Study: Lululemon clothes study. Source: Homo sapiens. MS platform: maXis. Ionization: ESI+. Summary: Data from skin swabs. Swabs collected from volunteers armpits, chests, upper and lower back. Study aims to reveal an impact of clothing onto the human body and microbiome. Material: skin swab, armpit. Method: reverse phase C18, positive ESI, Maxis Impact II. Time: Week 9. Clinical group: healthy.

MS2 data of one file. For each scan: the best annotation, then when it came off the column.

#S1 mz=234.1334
101.037: 31; 101.061: 22; 111.045: 97 (C6H7O2+ (C4H13NO3 lost)); 112.048: 36; 129.057: 37; 155.071: 114 (C8H11O3+ (C2H9NO2 lost)); 156.082: 24; 169.124: 27; 173.081: 383 (C8H13O4+ (C2H7NO lost)); 175.087: 24; 177.031: 24; 188.130: 21; 199.095: 32; 214.072: 26; 217.107: 999 (C10H17O5+ (NH3 lost)); 217.140: 50; 218.108: 111; 234.136: 34 (precursor)
Which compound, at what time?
Composition C10H20NO5+; not identified further. (p = 1.00). RT 2.71 min.

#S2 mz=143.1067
97.066: 215 (C6H9O+ (C2H6O lost)); 97.101: 133 (C7H13+ (CH2O2 lost)); 107.084: 202 (C8H11+ (2 H2O lost)); 124.990: 133; 125.089: 209; 126.102: 133; 143.107: 999 (precursor)
Which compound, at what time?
Likely formula C8H14O2 ([M+H]+, ion C8H15O2+). (p = 0.95). RT 1.29 min.
Possible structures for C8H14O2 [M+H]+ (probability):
- CCCC1CCCC(=O)O1 0.43
- ethyl 2-methyl-3-pentenoate, CC=CC(C)C(=O)OCC 0.06
- 4-hydroxy-2,3-dimethylcyclohexan-1-one, CC1C(=O)CCC(O)C1C 0.04
- not listed 0.47

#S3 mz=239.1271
105.034: 343 (C7H5O+ (C6H14O3 lost)); 117.091: 242 (C6H13O2+ (C7H6O2 lost)); 117.108: 39; 118.095: 49; 119.032: 63; 123.046: 63 (C7H7O2+ (C6H12O2 lost)); 123.085: 45; 124.046: 65; 127.074: 71 (C7H11O2+ (C6H8O2 lost)); 162.979: 41; 163.076: 999 (C10H11O2+ (C3H8O2 lost)); 163.210: 57; 164.061: 45; 164.080: 158; 213.106: 44; 222.178: 52; 227.016: 49; 239.127: 84 (precursor)
Identity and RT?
Likely formula C13H18O4 ([M+H]+, ion C13H19O4+). Likely class: Benzene and substituted derivatives. (p = 0.94). RT 4.10 min.
Possible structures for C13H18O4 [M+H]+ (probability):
- 1-(2-hydroxypropoxy)propan-2-yl benzoate, CC(O)COCC(C)OC(=O)c1ccccc1 0.30
- 3-(3-hydroxypropoxy)propyl benzoate, O=C(OCCCOCCCO)c1ccccc1 0.12
- 2-(2-hydroxypropoxy)propyl benzoate, CC(O)COC(C)COC(=O)c1ccccc1 0.06
- 1-(1-hydroxypropan-2-yloxy)propan-2-yl benzoate, CC(CO)OCC(C)OC(=O)c1ccccc1 0.06
- 2-(1-hydroxypropan-2-yloxy)propyl benzoate, CC(CO)OC(C)COC(=O)c1ccccc1 0.03
- not listed 0.43

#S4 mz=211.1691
81.080: 185; 95.084: 205 (C7H11+ (C6H12O2 lost)); 96.077: 161; 105.034: 156; 107.085: 453 (C8H11+ (C5H12O2 lost)); 109.066: 224 (C7H9O+ (C6H14O lost)); 109.101: 400 (C8H13+ (C5H10O2 lost)); 121.102: 366 (C9H13+ (C4H10O2 lost)); 133.102: 643 (C10H13+ (C3H10O2 lost)); 135.118: 775 (C10H15+ (C3H8O2 lost)); 149.060: 322; 151.151: 185; 175.148: 994 (C13H19+ (2 H2O lost)); 176.057: 190; 180.094: 166; 193.161: 814 (C13H21O+ (H2O lost)); 195.097: 239; 211.167: 999 (precursor)
What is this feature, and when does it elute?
Composition C13H23O2+; not identified further. (p = 0.97). RT 3.59 min.

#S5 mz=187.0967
81.064: 63; 82.076: 68; 91.055: 68 (C7H7+ (C2H8O4 lost)); 95.086: 68 (C7H11+ (C2H4O4 lost)); 105.068: 94 (C8H9+ (CH6O4 lost)); 123.080: 467 (C8H11O+ (CH2O2 + H2O lost)); 124.121: 61; 141.092: 338 (C8H13O2+ (CH2O2 lost)); 142.102: 57; 151.074: 120 (C9H11O2+ (2 H2O lost)); 152.070: 54; 152.087: 57; 159.104: 59; 169.087: 416 (C9H13O3+ (H2O lost)); 170.089: 107; 171.102: 148; 174.099: 72; 187.098: 999 (precursor)
Annotation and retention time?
Likely formula C9H14O4 ([M+H]+, ion C9H15O4+). (p = 0.95). RT 2.42 min.

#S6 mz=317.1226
167.071: 93 (C9H11O3+ (C5H10O5 lost)); 178.061: 101; 182.058: 201; 184.072: 87; 185.081: 147 (C9H13O4+ (C5H8O4 lost)); 194.056: 483; 197.080: 479 (C10H13O4+ (C4H8O4 lost)); 198.083: 106; 209.081: 999 (C11H13O4+ (C3H8O4 lost)); 210.085: 87; 227.091: 419 (C11H15O5+ (C3H6O3 lost)); 228.093: 124; 235.098: 122 (C13H15O4+ (CH6O4 lost)); 251.090: 182 (C13H15O5+ (CH6O3 lost)); 263.090: 244 (C14H15O5+ (3 H2O lost)); 281.102: 500 (C14H17O6+ (2 H2O lost)); 282.106: 112; 317.123: 127 (precursor)
Identity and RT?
Likely formula C14H20O8 ([M+H]+, ion C14H21O8+). (p = 0.97). RT 2.28 min.

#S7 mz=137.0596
84.961: 193; 91.056: 266 (C7H7+ (CH2O2 lost)); 122.036: 206; 137.061: 999 (precursor)
Identity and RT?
Likely formula C8H8O2 ([M+H]+, ion C8H9O2+). (p = 0.91). RT 2.15 min.
Possible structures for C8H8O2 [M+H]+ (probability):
- 2,7-dimethyl-6-oxabicyclo[3.1.1]hepta-1,3,5(7)-trien-3-ol, Cc1c(O)cc2c(C)c1O2 0.15
- 2,5-dimethyl-7-oxabicyclo[4.1.0]hepta-1(6),2,4-trien-3-ol, Cc1cc(O)c(C)c2c1O2 0.06
- Phenylacetic acid, O=C(O)Cc1ccccc1 0.04
- not listed 0.75

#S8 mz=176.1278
99.083: 487; 101.050: 190; 139.072: 198; 141.091: 999 (C8H13O2+ (H2O + NH3 lost)); 151.036: 50; 158.004: 264; 159.102: 322 (C8H15O3+ (NH3 lost)); 159.972: 215; 160.108: 289
What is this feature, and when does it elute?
Composition C8H18NO3+; not identified further. (p = 0.95). RT 1.67 min.

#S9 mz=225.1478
95.050: 373 (C6H7O+ (C7H14O2 lost)); 109.099: 192; 123.117: 999 (C9H15+ (C4H6O3 lost)); 141.090: 209 (C8H13O2+ (C5H8O lost)); 149.096: 241 (C10H13O+ (C3H8O2 lost)); 161.093: 154; 171.077: 154; 171.112: 181; 179.143: 176 (C12H19O+ (CH2O2 lost)); 185.105: 187; 189.057: 176; 190.091: 165; 207.111: 165; 207.137: 867 (C13H19O2+ (H2O lost)); 207.175: 165; 208.140: 302; 209.082: 176; 225.148: 648 (precursor)
Annotation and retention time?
Composition C13H21O3+; not identified further. (p = 0.98). RT 2.35 min.

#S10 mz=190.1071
118.087: 148 (C5H12NO2+ (C3H4O2 lost)); 119.084: 103; 130.122: 103; 135.078: 72; 141.056: 110 (C7H9O3+ (CH7NO lost)); 143.133: 57; 144.062: 156; 144.103: 999 (C7H14NO2+ (CH2O2 lost)); 145.105: 205; 158.028: 91; 172.097: 593 (C8H14NO3+ (H2O lost)); 178.161: 152; 190.109: 710 (precursor)
Which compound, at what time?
Composition C8H16NO4+; not identified further. Likely class: Carboxylic acids and derivatives. (p = 1.00). RT 2.05 min.

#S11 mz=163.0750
96.995: 86; 105.033: 540 (C7H5O+ (C3H6O lost)); 105.050: 102; 106.903: 39; 130.048: 149; 134.979: 78; 138.992: 110; 163.074: 999 (precursor)
Annotation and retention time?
Likely formula C10H10O2 ([M+H]+, ion C10H11O2+). (p = 0.93). RT 4.02 min.
Possible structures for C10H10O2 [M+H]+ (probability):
- Benzoylacetone, CC(=O)CC(=O)c1ccccc1 0.30
- Allyl benzoate, C=CCOC(=O)c1ccccc1 0.10
- 1-(7-methoxycyclohepta-1,3,4,6-tetraen-1-yl)ethanone, COC1=CC=C=CC=C1C(C)=O 0.08
- not listed 0.52

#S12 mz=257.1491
84.044: 105 (C4H6NO+ (C8H15NO3 lost)); 101.069: 96; 102.059: 71; 111.044: 67 (C6H7O2+ (C6H14N2O2 lost)); 111.081: 999 (C7H11O+ (C5H10N2O3 lost)); 112.083: 105; 128.104: 63; 128.903: 63; 129.068: 617 (C5H9N2O2+ (C7H12O2 lost)); 130.070: 157; 147.079: 115 (C10H11O+ (C2H10N2O3 lost)); 153.076: 65; 175.075: 65 (C11H11O2+ (CH10N2O2 lost)); 195.104: 82 (C11H15O3+ (CH6N2O lost)); 225.093: 69; 228.040: 77; 240.122: 69 (C12H18NO4+ (NH3 lost)); 257.147: 479 (precursor)
Identity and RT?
Likely formula C12H20N2O4 ([M+H]+, ion C12H21N2O4+). Likely class: Carboxylic acids and derivatives. (p = 0.93). RT 2.81 min.
Possible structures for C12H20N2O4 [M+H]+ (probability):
- N(2)-[(2E)-3-methylhex-2-enoyl]-glutamine, CCCC(C)=CC(=O)NC(CCC(N)=O)C(=O)O 0.30
- not listed 0.70

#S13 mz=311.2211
105.068: 314 (C8H9+); 121.101: 354 (C9H13+ (C9H18O4 lost)); 127.078: 274; 147.118: 379 (C11H15+ (C7H16O4 lost)); 149.101: 274; 151.039: 266 (C8H7O3+ (C10H24O lost)); 155.107: 354 (C9H15O2+ (C9H16O2 lost)); 186.130: 266; 193.158: 822 (C13H21O+ (C5H10O3 lost)); 211.134: 346 (C12H19O3+ (C6H12O lost)); 211.170: 733 (C13H23O2+ (C5H8O2 lost)); 219.140: 282; 257.089: 274; 275.200: 701 (C18H27O2+ (2 H2O lost)); 282.100: 306; 292.227: 298; 293.212: 814 (C18H29O3+ (H2O lost)); 311.225: 999 (precursor)
Annotation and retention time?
Best ion formula, uncertain: C18H31O4+. (p = 0.84). RT 3.81 min.

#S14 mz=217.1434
97.101: 55 (C7H13+ (C4H8O4 lost)); 98.106: 37; 107.084: 47 (C8H11+ (C3H10O4 lost)); 117.069: 41 (C9H9+ (C2H12O4 lost)); 125.096: 156 (C8H13O+ (C3H8O3 lost)); 126.099: 39; 153.091: 104 (C9H13O2+ (C2H8O2 lost)); 161.128: 31; 171.102: 36 (C9H15O3+ (C2H6O lost)); 171.135: 68; 175.123: 30; 177.090: 37; 184.095: 31; 189.113: 80 (C9H17O4+ (C2H4 lost)); 199.105: 32; 199.133: 43 (C11H19O3+ (H2O lost)); 200.140: 32; 217.144: 999 (precursor)
What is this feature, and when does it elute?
Composition C11H21O4+; not identified further. Possibly formed in the source. (p = 0.98). RT 4.30 min.

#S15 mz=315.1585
107.051: 88 (C7H7O+); 149.063: 203; 196.095: 100; 199.074: 149 (C13H11O2+ (C6H12O2 lost)); 211.075: 595 (C14H11O2+ (C5H12O2 lost)); 212.079: 193; 225.093: 404 (C15H13O2+ (C4H10O2 lost)); 229.028: 98; 237.090: 100 (C16H13O2+ (C3H10O2 lost)); 238.085: 103; 243.101: 140 (C15H15O3+ (C4H8O lost)); 279.082: 130; 279.140: 999 (C19H19O2+ (2 H2O lost)); 280.139: 330; 281.141: 162; 295.133: 191; 297.148: 514 (C19H21O3+ (H2O lost)); 298.150: 193
What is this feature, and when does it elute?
Composition C19H23O4+; not identified further. (p = 0.95). RT 2.74 min.

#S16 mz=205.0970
118.065: 26 (C8H8N+ (C3H5NO2 lost)); 132.079: 33 (C9H10N+ (C2H3NO2 lost)); 143.072: 22; 144.079: 52 (C10H10N+ (CH3NO2 lost)); 146.060: 150 (C9H8NO+ (C2H5NO lost)); 159.092: 46 (C10H11N2+ (CH2O2 lost)); 160.077: 24; 170.060: 23 (C11H8NO+ (H2O + NH3 lost)); 188.071: 999 (C11H10NO2+ (NH3 lost)); 188.124: 21; 189.074: 109; 205.097: 289 (precursor)
Annotation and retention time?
Level 2: Tryptophan | C11H12N2O2 | [M+H]+ | c12ccccc1[nH]cc2CC(N)C(=O)O Ambiguous: O=C(O)CNCc1c[nH]c2ccccc12 fits too. Belongs to Indoles and derivatives. RT 1.12 min.

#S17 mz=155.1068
85.030: 339 (C4H5O2+ (C5H10 lost)); 91.057: 90; 91.092: 103; 93.071: 73 (C7H9+ (C2H6O2 lost)); 94.883: 75; 95.045: 78; 95.086: 371 (C7H11+ (C2H4O2 lost)); 96.081: 83; 97.064: 88 (C6H9O+ (C3H6O lost)); 99.044: 68 (C5H7O2+ (C4H8 lost)); 99.081: 93 (C6H11O+ (C3H4O lost)); 109.102: 118 (C8H13+ (CH2O2 lost)); 110.109: 118; 113.062: 63 (C6H9O2+ (C3H6 lost)); 120.086: 83; 127.105: 75; 137.098: 201 (C9H13O+ (H2O lost)); 155.107: 999 (precursor)
Annotation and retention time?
Composition C9H15O2+; not identified further. (p = 1.00). RT 3.72 min.
Possible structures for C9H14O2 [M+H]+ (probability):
- Octahydrocoumarin, trans-(-)-, O=C1CCC2CCCCC2O1 0.21
- 5-pentyl-3H-furan-2-one, CCCCCC1=CCC(=O)O1 0.07
- not listed 0.72

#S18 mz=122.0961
102.974: 130; 105.009: 66; 105.070: 999 (C8H9+ (NH3 lost)); 106.073: 47; 122.097: 859 (precursor)
Which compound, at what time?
Composition C8H12N+; not identified further. (p = 0.92). RT 0.82 min.

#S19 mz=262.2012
109.100: 166 (C8H13+ (C5H15NO4 lost)); 119.086: 85 (C9H11+ (C4H17NO4 lost)); 123.081: 133 (C8H11O+ (C5H17NO3 lost)); 127.115: 166; 128.136: 77; 149.136: 97; 151.112: 180 (C10H15O+ (C3H13NO3 lost)); 167.145: 79 (C11H19O+ (C2H9NO3 lost)); 169.123: 73 (C10H17O2+ (C3H11NO2 lost)); 189.113: 160 (C9H17O4+ (C4H11N lost)); 191.144: 138 (C13H19O+ (H9NO3 lost)); 209.153: 239 (C13H21O2+ (2 H2O + NH3 lost)); 227.130: 97; 227.166: 999 (C13H23O3+ (H2O + NH3 lost)); 228.166: 184; 245.138: 170; 257.767: 75; 262.202: 85 (precursor)
Which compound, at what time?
Likely formula C13H24O4 ([M+NH4]+, ion C13H28NO4+). (p = 0.94). RT 2.93 min.

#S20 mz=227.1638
95.086: 134 (C7H11+ (C6H12O3 lost)); 99.079: 160 (C6H11O+ (C7H12O2 lost)); 109.107: 214; 123.086: 115; 125.098: 290 (C8H13O+ (C5H10O2 lost)); 127.113: 287 (C8H15O+ (C5H8O2 lost)); 133.105: 147; 137.097: 179 (C9H13O+ (C4H10O2 lost)); 151.113: 134 (C10H15O+ (C3H8O2 lost)); 167.144: 140 (C11H19O+ (C2H4O2 lost)); 173.135: 153; 177.052: 201; 191.143: 156 (C13H19O+ (2 H2O lost)); 192.148: 172; 193.125: 147; 209.118: 156; 209.153: 999 (C13H21O2+ (H2O lost)); 227.165: 734 (precursor)
Identity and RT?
Composition C13H23O3+; not identified further. (p = 0.96). RT 2.99 min.

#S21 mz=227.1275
107.049: 58 (C7H7O+ (C5H12O3 lost)); 109.102: 52 (C8H13+ (C4H6O4 lost)); 117.063: 36; 119.090: 37; 131.088: 45 (C10H11+ (C2H8O4 lost)); 136.126: 36; 139.073: 38; 145.102: 99 (C11H13+ (CH6O4 lost)); 151.116: 36; 152.082: 36; 157.086: 37 (C8H13O3+ (C4H6O lost)); 163.111: 192 (C11H15O+ (CH2O2 + H2O lost)); 181.123: 106 (C11H17O2+ (CH2O2 lost)); 183.103: 36 (C10H15O3+ (C2H4O lost)); 191.108: 45 (C12H15O2+ (2 H2O lost)); 209.116: 117 (C12H17O3+ (H2O lost)); 209.153: 62; 227.128: 999 (precursor)
Annotation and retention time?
Composition C12H19O4+; not identified further. (p = 0.99). RT 3.68 min.

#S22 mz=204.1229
80.063: 125; 95.085: 259 (C7H11+ (C2H7NO4 lost)); 113.055: 97; 122.919: 105; 123.080: 97 (C8H11O+ (CH7NO3 lost)); 141.092: 109 (C8H13O2+ (CH5NO2 lost)); 144.967: 105; 149.062: 101; 151.077: 166 (C9H11O2+ (2 H2O + NH3 lost)); 158.119: 129 (C8H16NO2+ (CH2O2 lost)); 159.105: 93; 169.072: 158; 169.089: 320; 170.087: 117; 177.973: 93; 187.098: 999 (C9H15O4+ (NH3 lost)); 191.058: 129; 204.125: 368 (precursor)
What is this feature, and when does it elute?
Likely formula C9H14O4 ([M+NH4]+, ion C9H18NO4+). (p = 0.92). RT 2.43 min.
Possible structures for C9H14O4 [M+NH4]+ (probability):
- 5-(2-Methylpropyl)tetrahydro-2-oxo-3-furancarboxylic acid, CC(C)CC1CC(C(=O)O)C(=O)O1 0.12
- 5-Butyltetrahydro-2-oxo-3-furancarboxylic acid, CCCCC1CC(C(=O)O)C(=O)O1 0.05
- 3-(Carboxymethyl)-2,2-dimethylcyclobutanecarboxylic acid, CC1(C)C(CC(=O)O)CC1C(=O)O 0.03
- 4-butyl-5-oxooxolane-2-carboxylic acid, CCCCC1CC(C(=O)O)OC1=O 0.03
- not listed 0.77

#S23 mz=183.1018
91.058: 39; 95.085: 74 (C7H11+ (C3H4O3 lost)); 99.045: 157 (C5H7O2+ (C5H8O lost)); 107.087: 45 (C8H11+ (C2H4O3 lost)); 121.102: 39 (C9H13+ (CH2O3 lost)); 125.060: 359 (C7H9O2+ (C3H6O lost)); 137.096: 124 (C9H13O+ (CH2O2 lost)); 141.094: 60; 148.977: 39; 155.108: 76 (C9H15O2+ (CO lost)); 156.107: 53; 159.969: 84; 165.091: 678 (C10H13O2+ (H2O lost)); 166.094: 68; 167.105: 86; 169.057: 39; 177.980: 60; 183.102: 999 (precursor)
Which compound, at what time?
Composition C10H15O3+; not identified further. (p = 1.00). RT 1.95 min.

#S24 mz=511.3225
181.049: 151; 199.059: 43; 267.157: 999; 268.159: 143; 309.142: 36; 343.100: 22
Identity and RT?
Composition C26H48NaO8+; not identified further. (p = 0.98). RT 2.97 min.
